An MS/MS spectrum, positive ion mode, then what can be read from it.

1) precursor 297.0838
57.0700	6% <C4H9+>
67.0542	11% <C5H7+>
69.0695	6% <C5H9+>
81.0696	13% <C6H9+>
84.0805	48% <C5H10N+>
85.0646	5% <C5H9O+>
86.0960	6%
93.0694	6% <C7H9+>
95.0852	9% <C7H11+>
107.0851	7% <C8H11+>
126.0544	26% <C6H8NO2+>
130.0857	12%
192.1012	7%
239.0611	5% <C11H9F2N2O2+ (loss of C3H3F)>
243.2102	5%
255.1334	5%
259.0672	11%
264.0495	26% <C13H7F3N2O+•>
279.0725	98% <C14H10F3N2O+ (loss of H2O)>
279.1003	7%
279.2302	13%
297.0841	100% <precursor>
Flunixin, Cc1c(Nc2ncccc2C(=O)O)cccc1C(F)(F)F or a close isomer (C14H11F3N2O2, [M+H]+). (p = 0.91). Observed at 2.6 min.
Candidates for C14H11F3N2O2 [M+H]+, with the chance of each: Flunixin, Cc1c(Nc2ncccc2C(=O)O)cccc1C(F)(F)F (0.49); none of these (0.51)

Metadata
Sample origin: Mus musculus
MS platform: Q Exactive
Study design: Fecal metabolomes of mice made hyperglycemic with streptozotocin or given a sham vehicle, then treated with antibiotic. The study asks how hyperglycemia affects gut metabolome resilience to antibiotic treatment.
Strain: C57BL/6J
Method: Q Exactive
Material: feces
Title: Hyperglycemic Gut Antibiotic Resilience
Repository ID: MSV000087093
